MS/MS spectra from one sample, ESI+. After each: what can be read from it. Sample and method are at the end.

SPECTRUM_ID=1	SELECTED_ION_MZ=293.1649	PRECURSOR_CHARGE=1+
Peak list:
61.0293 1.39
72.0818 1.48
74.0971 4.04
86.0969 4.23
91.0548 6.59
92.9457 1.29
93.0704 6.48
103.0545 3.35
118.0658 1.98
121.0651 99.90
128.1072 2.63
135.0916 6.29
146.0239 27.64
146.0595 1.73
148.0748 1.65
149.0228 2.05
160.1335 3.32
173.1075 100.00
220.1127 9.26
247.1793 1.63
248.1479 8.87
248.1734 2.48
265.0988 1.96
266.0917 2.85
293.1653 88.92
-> The ion is C19H21N2O+. Estimated probability 1.00. RT = 2.3 min.
Annotated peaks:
  m/z 74.0971 C4H12N+
  m/z 86.0969 C5H12N+
  m/z 91.0548 C7H7+
  m/z 93.0704 C7H9+
  m/z 121.0651 C8H9O+
  m/z 135.0916 C8H11N2+
  m/z 173.1075 C11H13N2+
  m/z 220.1127 C16H14N+ (loss of C3H7NO)
  m/z 293.1653 precursor

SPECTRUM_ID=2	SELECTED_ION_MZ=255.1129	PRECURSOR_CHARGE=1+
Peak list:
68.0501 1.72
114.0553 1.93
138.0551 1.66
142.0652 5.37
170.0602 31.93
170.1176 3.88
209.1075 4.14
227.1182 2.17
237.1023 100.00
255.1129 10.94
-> C15H15N2O2+; most likely C15H14N2O2 as [M+H]+. No structure assigned. Estimated probability 0.86. RT = 2.3 min.
Annotated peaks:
  m/z 142.0652 C10H8N+
  m/z 170.0602 C11H8NO+ (loss of C4H7NO)
  m/z 209.1075 C14H13N2+ (loss of CH2O2)
  m/z 237.1023 C15H13N2O+ (loss of H2O)
  m/z 255.1129 precursor

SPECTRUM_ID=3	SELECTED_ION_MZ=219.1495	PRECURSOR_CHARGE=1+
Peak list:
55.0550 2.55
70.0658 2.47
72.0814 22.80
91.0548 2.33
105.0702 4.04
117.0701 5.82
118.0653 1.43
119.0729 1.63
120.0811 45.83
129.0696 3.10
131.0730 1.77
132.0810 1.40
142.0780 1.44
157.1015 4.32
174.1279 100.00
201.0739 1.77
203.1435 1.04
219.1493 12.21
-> The ion is C13H19N2O+. Class: Carboxylic acids and derivatives. Estimated probability 1.00. RT = 2.3 min.
Possible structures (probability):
  15% 3-benzyl-6,6-dimethylpiperazin-2-one, CC1(C)CNC(Cc2ccccc2)C(=O)N1 as [M+H]+
  4% 2-[(2-hydroxy-2-phenylethyl)amino]-3-methylbutanamide, CC(C)C(NCC(O)c1ccccc1)C(N)=O as [M+H-H2O]+
  81% other
Annotated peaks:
  m/z 72.0814 C4H10N+
  m/z 105.0702 C8H9+
  m/z 117.0701 C9H9+
  m/z 120.0811 C8H10N+ (loss of C5H9NO)
  m/z 157.1015 C12H13+ (loss of CH6N2O)
  m/z 174.1279 C12H16N+ (loss of CH3NO)
  m/z 219.1493 precursor

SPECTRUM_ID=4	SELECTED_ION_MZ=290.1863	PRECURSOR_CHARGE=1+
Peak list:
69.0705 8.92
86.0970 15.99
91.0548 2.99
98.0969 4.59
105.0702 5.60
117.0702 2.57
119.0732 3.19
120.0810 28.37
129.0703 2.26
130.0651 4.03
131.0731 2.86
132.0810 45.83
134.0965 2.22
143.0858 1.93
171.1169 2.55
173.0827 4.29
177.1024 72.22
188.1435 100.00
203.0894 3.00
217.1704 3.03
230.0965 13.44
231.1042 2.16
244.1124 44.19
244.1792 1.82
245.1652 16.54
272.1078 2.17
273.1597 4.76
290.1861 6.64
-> Ion formula probably C16H24N3O2+. This ion alone may not settle the call. Estimated probability 0.85. RT = 2.4 min.
Annotated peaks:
  m/z 69.0705 C5H9+
  m/z 86.0970 C5H12N+
  m/z 98.0969 C6H12N+
  m/z 105.0702 C8H9+
  m/z 120.0810 C8H10N+
  m/z 130.0651 C9H8N+
  m/z 132.0810 C9H10N+
  m/z 177.1024 C10H13N2O+
  m/z 188.1435 C13H18N+
  m/z 245.1652 C15H21N2O+ (loss of CH3NO)
  m/z 273.1597 C16H21N2O2+ (loss of NH3)
  m/z 290.1861 precursor

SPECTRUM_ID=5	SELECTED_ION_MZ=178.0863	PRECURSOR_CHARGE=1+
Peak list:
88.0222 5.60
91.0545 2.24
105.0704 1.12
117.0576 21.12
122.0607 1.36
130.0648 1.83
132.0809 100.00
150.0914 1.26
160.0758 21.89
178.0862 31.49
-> The ion is C10H12NO2+. Estimated probability 1.00. RT = 2.2 min.
Annotated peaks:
  m/z 117.0576 C8H7N+•
  m/z 132.0809 C9H10N+ (loss of CH2O2)
  m/z 160.0758 C10H10NO+ (loss of H2O)
  m/z 178.0862 precursor

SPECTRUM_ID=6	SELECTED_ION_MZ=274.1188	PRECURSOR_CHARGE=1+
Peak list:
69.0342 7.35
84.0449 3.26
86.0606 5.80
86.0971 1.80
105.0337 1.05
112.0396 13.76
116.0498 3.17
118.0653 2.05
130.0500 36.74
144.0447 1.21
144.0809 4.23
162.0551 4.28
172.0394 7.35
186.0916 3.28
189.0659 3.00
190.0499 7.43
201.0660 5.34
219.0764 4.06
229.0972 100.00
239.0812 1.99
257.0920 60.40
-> The ion is C14H16N3O3+. Estimated probability 0.99. RT = 2.4 min.
Annotated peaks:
  m/z 69.0342 C4H5O+
  m/z 86.0606 C4H8NO+
  m/z 112.0396 C5H6NO2+
  m/z 130.0500 C5H8NO3+
  m/z 144.0809 C10H10N+
  m/z 162.0551 C9H8NO2+
  m/z 172.0394 C10H6NO2+
  m/z 190.0499 C10H8NO3+ (loss of C4H8N2)
  m/z 201.0660 C11H9N2O2+ (loss of C3H7NO)
  m/z 219.0764 C11H11N2O3+ (loss of C3H5N)
  m/z 229.0972 C13H13N2O2+ (loss of CH3NO)
  m/z 257.0920 C14H13N2O3+ (loss of NH3)

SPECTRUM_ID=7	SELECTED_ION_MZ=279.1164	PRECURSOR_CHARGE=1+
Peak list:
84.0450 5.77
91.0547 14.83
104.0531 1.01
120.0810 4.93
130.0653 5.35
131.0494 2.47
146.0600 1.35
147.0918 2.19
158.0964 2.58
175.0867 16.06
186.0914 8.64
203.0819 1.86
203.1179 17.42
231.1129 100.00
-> C14H19N2O2S+; most likely C14H18N2O2S as [M+H]+. No structure assigned. Estimated probability 1.00. RT = 2.2 min.
Possible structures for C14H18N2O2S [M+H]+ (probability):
  21% 3-benzyl-6-(2-methylsulfanylethyl)piperazine-2,5-dione, CSCCC1NC(=O)C(Cc2ccccc2)NC1=O (in silico)
  79% other
Annotated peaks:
  m/z 84.0450 C4H6NO+
  m/z 91.0547 C7H7+
  m/z 120.0810 C8H10N+
  m/z 130.0653 C9H8N+
  m/z 175.0867 C10H11N2O+
  m/z 186.0914 C12H12NO+ (loss of C2H7NOS)
  m/z 203.1179 C12H15N2O+ (loss of C2H4OS)
  m/z 231.1129 C13H15N2O2+ (loss of CH4S)

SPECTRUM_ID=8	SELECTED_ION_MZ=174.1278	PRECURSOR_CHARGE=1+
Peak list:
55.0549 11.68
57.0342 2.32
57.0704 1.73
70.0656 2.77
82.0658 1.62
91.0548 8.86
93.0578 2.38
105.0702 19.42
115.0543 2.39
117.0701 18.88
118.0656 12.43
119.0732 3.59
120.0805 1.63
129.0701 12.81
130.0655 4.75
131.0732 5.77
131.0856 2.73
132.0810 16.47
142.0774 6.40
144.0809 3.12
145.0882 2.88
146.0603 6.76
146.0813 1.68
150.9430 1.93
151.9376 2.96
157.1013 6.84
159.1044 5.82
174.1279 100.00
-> The ion is C12H16N+. Estimated probability 1.00. RT = 2.3 min.
Annotated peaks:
  m/z 55.0549 C4H7+
  m/z 57.0704 C4H9+
  m/z 70.0656 C4H8N+
  m/z 82.0658 C5H8N+ (loss of C7H8)
  m/z 91.0548 C7H7+ (loss of C5H9N)
  m/z 105.0702 C8H9+ (loss of C4H7N)
  m/z 115.0543 C9H7+ (loss of C3H9N)
  m/z 117.0701 C9H9+ (loss of C3H7N)
  m/z 118.0656 C8H8N+ (loss of C4H8)
  m/z 120.0805 C8H10N+ (loss of C4H6)
  m/z 129.0701 C10H9+ (loss of C2H7N)
  m/z 130.0655 C9H8N+ (loss of C3H8)
  m/z 131.0732 C9H9N+•
  m/z 131.0856 C10H11+ (loss of C2H5N)
  m/z 132.0810 C9H10N+ (loss of C3H6)
  m/z 142.0774 C11H10+•
  m/z 144.0809 C10H10N+ (loss of C2H6)
  m/z 145.0882 C10H11N+•
  m/z 157.1013 C12H13+ (loss of NH3)
  m/z 159.1044 C11H13N+•
  m/z 174.1279 precursor

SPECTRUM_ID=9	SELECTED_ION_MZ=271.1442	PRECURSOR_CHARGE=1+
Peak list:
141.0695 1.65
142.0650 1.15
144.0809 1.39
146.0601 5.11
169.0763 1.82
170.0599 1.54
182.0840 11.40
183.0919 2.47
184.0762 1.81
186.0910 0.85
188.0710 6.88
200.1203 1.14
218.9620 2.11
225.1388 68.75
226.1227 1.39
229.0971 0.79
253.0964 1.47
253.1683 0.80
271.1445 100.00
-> The ion is C16H19N2O2+. Estimated probability 0.99. RT = 2.2 min.
Annotated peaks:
  m/z 146.0601 C9H8NO+
  m/z 182.0840 C12H10N2+•
  m/z 188.0710 C11H10NO2+ (loss of C5H9N)
  m/z 225.1388 C15H17N2+ (loss of CH2O2)
  m/z 271.1445 precursor

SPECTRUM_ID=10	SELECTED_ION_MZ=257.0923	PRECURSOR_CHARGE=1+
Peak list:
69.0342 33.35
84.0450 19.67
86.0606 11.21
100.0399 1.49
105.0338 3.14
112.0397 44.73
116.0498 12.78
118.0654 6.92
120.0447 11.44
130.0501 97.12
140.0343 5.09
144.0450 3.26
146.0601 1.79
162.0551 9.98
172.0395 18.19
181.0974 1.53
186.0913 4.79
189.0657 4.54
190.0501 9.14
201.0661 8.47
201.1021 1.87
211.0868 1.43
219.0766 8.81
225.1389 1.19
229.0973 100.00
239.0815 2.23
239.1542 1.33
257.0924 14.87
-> The ion is C14H13N2O3+. Estimated probability 1.00. RT = 2.4 min.
Annotated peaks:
  m/z 69.0342 C4H5O+
  m/z 84.0450 C4H6NO+
  m/z 86.0606 C4H8NO+
  m/z 112.0397 C5H6NO2+
  m/z 116.0498 C8H6N+
  m/z 118.0654 C8H8N+
  m/z 120.0447 C7H6NO+
  m/z 130.0501 C5H8NO3+
  m/z 140.0343 C6H6NO3+
  m/z 162.0551 C9H8NO2+ (loss of C5H5NO)
  m/z 172.0395 C10H6NO2+ (loss of C4H7NO)
  m/z 186.0913 C12H12NO+ (loss of C2HNO2)
  m/z 189.0657 C10H9N2O2+ (loss of C4H4O)
  m/z 190.0501 C10H8NO3+ (loss of C4H5N)
  m/z 201.0661 C11H9N2O2+ (loss of C3H4O)
  m/z 219.0766 C11H11N2O3+ (loss of C3H2)
  m/z 229.0973 C13H13N2O2+ (loss of CO)
  m/z 257.0924 precursor

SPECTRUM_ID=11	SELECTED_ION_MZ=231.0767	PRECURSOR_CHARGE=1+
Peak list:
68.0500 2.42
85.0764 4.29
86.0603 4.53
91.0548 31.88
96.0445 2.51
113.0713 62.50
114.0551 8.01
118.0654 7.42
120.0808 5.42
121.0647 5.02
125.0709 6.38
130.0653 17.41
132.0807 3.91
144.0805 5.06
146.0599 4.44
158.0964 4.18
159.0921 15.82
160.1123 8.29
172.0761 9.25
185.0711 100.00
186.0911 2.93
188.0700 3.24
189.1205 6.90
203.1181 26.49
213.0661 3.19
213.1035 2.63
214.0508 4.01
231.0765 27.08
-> The ion is C12H11N2O3+. Estimated probability 0.98. RT = 2.4 min.
Annotated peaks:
  m/z 91.0548 C7H7+
  m/z 118.0654 C8H8N+
  m/z 121.0647 C8H9O+
  m/z 130.0653 C9H8N+
  m/z 144.0805 C10H10N+ (loss of C2HNO3)
  m/z 146.0599 C9H8NO+ (loss of C3H3NO2)
  m/z 159.0921 C10H11N2+ (loss of C2O3)
  m/z 172.0761 C11H10NO+ (loss of CHNO2)
  m/z 185.0711 C11H9N2O+ (loss of CH2O2)
  m/z 214.0508 C12H8NO3+ (loss of NH3)
  m/z 231.0765 precursor

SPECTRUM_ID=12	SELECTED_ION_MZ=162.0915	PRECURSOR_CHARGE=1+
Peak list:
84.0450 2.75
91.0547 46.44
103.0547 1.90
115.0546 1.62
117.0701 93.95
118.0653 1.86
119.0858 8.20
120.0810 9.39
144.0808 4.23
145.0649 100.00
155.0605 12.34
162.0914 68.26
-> The ion is C10H12NO+. Estimated probability 0.99. RT = 2.4 min.
Annotated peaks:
  m/z 91.0547 C7H7+ (loss of C3H5NO)
  m/z 117.0701 C9H9+ (loss of CH3NO)
  m/z 119.0858 C9H11+ (loss of HNCO)
  m/z 120.0810 C8H10N+ (loss of C2H2O)
  m/z 144.0808 C10H10N+ (loss of H2O)
  m/z 145.0649 C10H9O+ (loss of NH3)
  m/z 162.0914 precursor

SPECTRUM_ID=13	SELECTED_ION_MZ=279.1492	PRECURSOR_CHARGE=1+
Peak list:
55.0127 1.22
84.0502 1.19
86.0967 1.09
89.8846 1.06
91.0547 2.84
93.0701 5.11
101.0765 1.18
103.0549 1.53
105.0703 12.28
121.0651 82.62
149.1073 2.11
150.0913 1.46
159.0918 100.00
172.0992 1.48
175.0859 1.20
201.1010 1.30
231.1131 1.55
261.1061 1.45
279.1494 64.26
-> C18H19N2O+; most likely C18H18N2O as [M+H]+. No structure assigned. Estimated probability 0.76. RT = 2.4 min.
Possible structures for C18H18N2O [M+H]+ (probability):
  15% 4-[2-(quinolin-2-ylmethylamino)ethyl]phenol, Oc1ccc(CCNCc2ccc3ccccc3n2)cc1
  15% 4-[2-[(2-methylquinolin-4-yl)amino]ethyl]phenol, Cc1cc(NCCc2ccc(O)cc2)c2ccccc2n1
  70% other
Annotated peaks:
  m/z 93.0701 C7H9+
  m/z 105.0703 C8H9+
  m/z 121.0651 C8H9O+
  m/z 159.0918 C10H11N2+
  m/z 279.1494 precursor

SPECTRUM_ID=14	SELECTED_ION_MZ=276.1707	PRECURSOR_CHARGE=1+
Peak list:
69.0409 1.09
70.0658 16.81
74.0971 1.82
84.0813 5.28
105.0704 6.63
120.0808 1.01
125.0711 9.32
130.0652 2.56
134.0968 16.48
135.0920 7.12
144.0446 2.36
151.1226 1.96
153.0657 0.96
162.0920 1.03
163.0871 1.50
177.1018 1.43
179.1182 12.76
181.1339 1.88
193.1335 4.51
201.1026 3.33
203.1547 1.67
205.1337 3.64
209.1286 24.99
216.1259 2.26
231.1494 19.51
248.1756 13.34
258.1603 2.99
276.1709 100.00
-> The ion is C15H22N3O2+. Estimated probability 1.00. RT = 2.3 min.
Annotated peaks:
  m/z 70.0658 C4H8N+
  m/z 74.0971 C4H12N+
  m/z 84.0813 C5H10N+
  m/z 105.0704 C8H9+
  m/z 120.0808 C8H10N+
  m/z 125.0711 C6H9N2O+
  m/z 130.0652 C9H8N+
  m/z 134.0968 C9H12N+
  m/z 135.0920 C8H11N2+
  m/z 144.0446 C9H6NO+
  m/z 151.1226 C9H15N2+
  m/z 162.0920 C10H12NO+
  m/z 163.0871 C9H11N2O+
  m/z 177.1018 C10H13N2O+ (loss of C5H9NO)
  m/z 179.1182 C10H15N2O+ (loss of C5H7NO)
  m/z 181.1339 C10H17N2O+ (loss of C5H5NO)
  m/z 193.1335 C11H17N2O+ (loss of C4H5NO)
  m/z 201.1026 C12H13N2O+ (loss of C3H9NO)
  m/z 203.1547 C13H19N2+ (loss of C2H3NO2)
  m/z 205.1337 C12H17N2O+ (loss of C3H5NO)
  m/z 209.1286 C11H17N2O2+ (loss of C4H5N)
  m/z 231.1494 C14H19N2O+ (loss of CH3NO)
  m/z 248.1756 C14H22N3O+ (loss of CO)
  m/z 258.1603 C15H20N3O+ (loss of H2O)
  m/z 276.1709 precursor

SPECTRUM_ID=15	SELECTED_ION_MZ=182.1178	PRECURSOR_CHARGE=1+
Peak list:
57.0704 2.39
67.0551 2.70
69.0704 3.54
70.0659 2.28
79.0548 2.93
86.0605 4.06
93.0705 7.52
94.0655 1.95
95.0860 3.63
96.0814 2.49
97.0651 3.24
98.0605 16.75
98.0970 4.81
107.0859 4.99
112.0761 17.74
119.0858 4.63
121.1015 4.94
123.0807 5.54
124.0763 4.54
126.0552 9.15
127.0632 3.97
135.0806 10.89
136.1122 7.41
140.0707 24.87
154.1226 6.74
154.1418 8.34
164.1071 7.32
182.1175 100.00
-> The ion is C10H16NO2+. Estimated probability 0.99. RT = 2.3 min.
Annotated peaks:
  m/z 57.0704 C4H9+
  m/z 67.0551 C5H7+
  m/z 69.0704 C5H9+
  m/z 70.0659 C4H8N+
  m/z 79.0548 C6H7+
  m/z 86.0605 C4H8NO+ (loss of C6H8O)
  m/z 93.0705 C7H9+ (loss of C3H7NO2)
  m/z 94.0655 C6H8N+ (loss of C4H8O2)
  m/z 95.0860 C7H11+ (loss of C3H5NO2)
  m/z 96.0814 C6H10N+ (loss of C4H6O2)
  m/z 97.0651 C6H9O+ (loss of C4H7NO)
  m/z 98.0605 C5H8NO+ (loss of C5H8O)
  m/z 98.0970 C6H12N+ (loss of C4H4O2)
  m/z 107.0859 C8H11+ (loss of C2H5NO2)
  m/z 112.0761 C6H10NO+ (loss of C4H6O)
  m/z 119.0858 C9H11+ (loss of CH5NO2)
  m/z 121.1015 C9H13+ (loss of CH3NO2)
  m/z 123.0807 C8H11O+ (loss of C2H5NO)
  m/z 124.0763 C7H10NO+ (loss of C3H6O)
  m/z 126.0552 C6H8NO2+ (loss of C4H8)
  m/z 135.0806 C9H11O+ (loss of CH5NO)
  m/z 136.1122 C9H14N+ (loss of CH2O2)
  m/z 140.0707 C7H10NO2+ (loss of C3H6)
  m/z 154.1226 C9H16NO+ (loss of CO)
  m/z 164.1071 C10H14NO+ (loss of H2O)
  m/z 182.1175 precursor

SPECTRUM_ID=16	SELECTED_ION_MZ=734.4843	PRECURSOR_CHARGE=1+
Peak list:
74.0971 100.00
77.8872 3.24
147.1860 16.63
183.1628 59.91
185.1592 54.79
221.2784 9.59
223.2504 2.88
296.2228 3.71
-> No annotation. RT = 2.3 min

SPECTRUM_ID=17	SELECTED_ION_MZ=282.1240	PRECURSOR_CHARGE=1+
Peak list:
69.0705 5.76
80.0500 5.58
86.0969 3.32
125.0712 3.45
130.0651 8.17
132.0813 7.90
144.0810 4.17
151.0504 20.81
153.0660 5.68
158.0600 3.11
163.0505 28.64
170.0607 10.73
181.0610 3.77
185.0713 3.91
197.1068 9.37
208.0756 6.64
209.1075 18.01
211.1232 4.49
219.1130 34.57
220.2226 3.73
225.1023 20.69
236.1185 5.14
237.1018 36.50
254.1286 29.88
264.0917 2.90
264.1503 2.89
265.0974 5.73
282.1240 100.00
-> The ion is C16H16N3O2+. Estimated probability 0.99. RT = 2.3 min.
Annotated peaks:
  m/z 69.0705 C5H9+
  m/z 80.0500 C5H6N+
  m/z 125.0712 C6H9N2O+
  m/z 130.0651 C9H8N+
  m/z 132.0813 C9H10N+
  m/z 144.0810 C10H10N+
  m/z 151.0504 C7H7N2O2+
  m/z 153.0660 C7H9N2O2+
  m/z 158.0600 C10H8NO+
  m/z 163.0505 C8H7N2O2+
  m/z 170.0607 C11H8NO+
  m/z 185.0713 C11H9N2O+ (loss of C5H7NO)
  m/z 197.1068 C13H13N2+ (loss of C3H3NO2)
  m/z 208.0756 C14H10NO+ (loss of C2H6N2O)
  m/z 209.1075 C14H13N2+ (loss of C2H3NO2)
  m/z 211.1232 C14H15N2+ (loss of C2HNO2)
  m/z 225.1023 C14H13N2O+ (loss of C2H3NO)
  m/z 236.1185 C15H14N3+ (loss of CH2O2)
  m/z 237.1018 C15H13N2O+ (loss of CH3NO)
  m/z 254.1286 C15H16N3O+ (loss of CO)
  m/z 265.0974 C16H13N2O2+ (loss of NH3)
  m/z 282.1240 precursor

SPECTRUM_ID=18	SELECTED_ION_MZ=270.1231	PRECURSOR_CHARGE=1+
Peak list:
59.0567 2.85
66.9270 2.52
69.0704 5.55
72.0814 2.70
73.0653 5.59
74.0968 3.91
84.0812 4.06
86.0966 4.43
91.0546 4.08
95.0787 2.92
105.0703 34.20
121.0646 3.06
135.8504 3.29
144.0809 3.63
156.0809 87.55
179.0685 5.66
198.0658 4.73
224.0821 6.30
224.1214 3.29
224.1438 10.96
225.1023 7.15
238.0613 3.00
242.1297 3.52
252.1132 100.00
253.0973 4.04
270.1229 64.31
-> The ion is C15H16N3O2+. Estimated probability 0.99. RT = 2.3 min.
Annotated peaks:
  m/z 69.0704 C5H9+
  m/z 73.0653 C4H9O+
  m/z 84.0812 C5H10N+
  m/z 91.0546 C7H7+
  m/z 105.0703 C8H9+
  m/z 156.0809 C11H10N+
  m/z 198.0658 C11H8N3O+ (loss of C4H8O)
  m/z 224.0821 C13H10N3O+ (loss of C2H6O)
  m/z 225.1023 C14H13N2O+ (loss of CH3NO)
  m/z 252.1132 C15H14N3O+ (loss of H2O)
  m/z 253.0973 C15H13N2O2+ (loss of NH3)
  m/z 270.1229 precursor

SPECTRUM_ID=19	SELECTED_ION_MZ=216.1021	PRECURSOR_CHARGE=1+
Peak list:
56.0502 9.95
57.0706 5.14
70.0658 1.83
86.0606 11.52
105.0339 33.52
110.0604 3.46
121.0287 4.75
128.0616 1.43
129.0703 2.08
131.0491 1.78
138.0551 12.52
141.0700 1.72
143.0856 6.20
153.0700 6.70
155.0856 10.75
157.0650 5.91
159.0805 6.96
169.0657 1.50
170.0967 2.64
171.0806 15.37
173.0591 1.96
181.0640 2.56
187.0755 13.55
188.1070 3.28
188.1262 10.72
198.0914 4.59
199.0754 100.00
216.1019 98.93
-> C13H14NO2+; most likely C13H13NO2 as [M+H]+. No structure assigned. Estimated probability 0.81. RT = 2.3 min.
Annotated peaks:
  m/z 56.0502 C3H6N+
  m/z 57.0706 C4H9+
  m/z 86.0606 C4H8NO+
  m/z 105.0339 C7H5O+
  m/z 121.0287 C7H5O2+ (loss of C6H9N)
  m/z 138.0551 C7H8NO2+ (loss of C6H6)
  m/z 143.0856 C11H11+ (loss of C2H3NO2)
  m/z 153.0700 C12H9+ (loss of CH5NO2)
  m/z 155.0856 C12H11+ (loss of CH3NO2)
  m/z 157.0650 C11H9O+ (loss of C2H5NO)
  m/z 159.0805 C11H11O+ (loss of C2H3NO)
  m/z 171.0806 C12H11O+ (loss of CH3NO)
  m/z 187.0755 C12H11O2+ (loss of CH3N)
  m/z 198.0914 C13H12NO+ (loss of H2O)
  m/z 199.0754 C13H11O2+ (loss of NH3)
  m/z 216.1019 precursor

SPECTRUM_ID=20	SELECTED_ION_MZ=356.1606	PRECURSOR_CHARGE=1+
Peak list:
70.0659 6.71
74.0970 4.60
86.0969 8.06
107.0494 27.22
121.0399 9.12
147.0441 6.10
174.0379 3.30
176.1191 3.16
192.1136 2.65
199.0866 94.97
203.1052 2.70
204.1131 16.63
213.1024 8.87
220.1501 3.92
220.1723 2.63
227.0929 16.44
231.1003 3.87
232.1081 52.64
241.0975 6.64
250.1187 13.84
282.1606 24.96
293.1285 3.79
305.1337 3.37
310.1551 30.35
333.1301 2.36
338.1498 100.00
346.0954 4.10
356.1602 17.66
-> C19H22N3O4+; most likely C19H21N3O4 as [M+H]+. No structure assigned. Estimated probability 0.81. RT = 2.2 min.
Annotated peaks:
  m/z 70.0659 C4H8N+
  m/z 74.0970 C4H12N+
  m/z 86.0969 C5H12N+
  m/z 107.0494 C7H7O+
  m/z 121.0399 C6H5N2O+
  m/z 147.0441 C9H7O2+
  m/z 199.0866 C12H11N2O+
  m/z 204.1131 C11H14N3O+
  m/z 213.1024 C13H13N2O+
  m/z 232.1081 C12H14N3O2+
  m/z 241.0975 C14H13N2O2+
  m/z 250.1187 C12H16N3O3+
  m/z 282.1606 C17H20N3O+ (loss of C2H2O3)
  m/z 310.1551 C18H20N3O2+ (loss of CH2O2)
  m/z 338.1498 C19H20N3O3+ (loss of H2O)
  m/z 356.1602 precursor

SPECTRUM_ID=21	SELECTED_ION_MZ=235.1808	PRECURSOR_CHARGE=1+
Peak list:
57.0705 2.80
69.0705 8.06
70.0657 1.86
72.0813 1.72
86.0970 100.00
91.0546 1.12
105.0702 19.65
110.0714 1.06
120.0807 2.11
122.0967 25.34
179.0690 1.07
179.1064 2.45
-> C14H23N2O+; most likely C14H22N2O as [M+H]+. No structure assigned. Estimated probability 0.99. RT = 2.2 min.
Annotated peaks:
  m/z 69.0705 C5H9+
  m/z 86.0970 C5H12N+
  m/z 105.0702 C8H9+
  m/z 122.0967 C8H12N+

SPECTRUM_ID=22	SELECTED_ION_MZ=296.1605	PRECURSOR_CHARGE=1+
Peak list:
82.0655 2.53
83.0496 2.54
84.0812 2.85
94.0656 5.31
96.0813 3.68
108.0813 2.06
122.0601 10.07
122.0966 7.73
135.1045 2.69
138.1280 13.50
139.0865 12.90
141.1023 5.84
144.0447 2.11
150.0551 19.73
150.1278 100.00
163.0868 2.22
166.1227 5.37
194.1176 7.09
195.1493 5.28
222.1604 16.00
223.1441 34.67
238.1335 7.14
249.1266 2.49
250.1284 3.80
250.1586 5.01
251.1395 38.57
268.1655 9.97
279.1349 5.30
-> Ion formula probably C14H22N3O4+. Estimated probability 0.74. RT = 2.2 min.
Annotated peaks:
  m/z 94.0656 C6H8N+
  m/z 122.0601 C7H8NO+
  m/z 122.0966 C8H12N+
  m/z 138.1280 C9H16N+
  m/z 139.0865 C7H11N2O+
  m/z 141.1023 C7H13N2O+
  m/z 150.0551 C8H8NO2+
  m/z 150.1278 C10H16N+
  m/z 166.1227 C10H16NO+
  m/z 194.1176 C11H16NO2+
  m/z 195.1493 C11H19N2O+
  m/z 222.1604 C12H20N3O+ (loss of C2H2O3)
  m/z 223.1441 C12H19N2O2+ (loss of C2H3NO2)
  m/z 251.1395 C13H19N2O3+ (loss of CH3NO)
  m/z 268.1655 C13H22N3O3+ (loss of CO)
  m/z 279.1349 C14H19N2O4+ (loss of NH3)

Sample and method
Source: Bacillus subtilis
Treatment: untreated control
Dataset: ChemProp2-Xenobiotic Metabolism
Tags: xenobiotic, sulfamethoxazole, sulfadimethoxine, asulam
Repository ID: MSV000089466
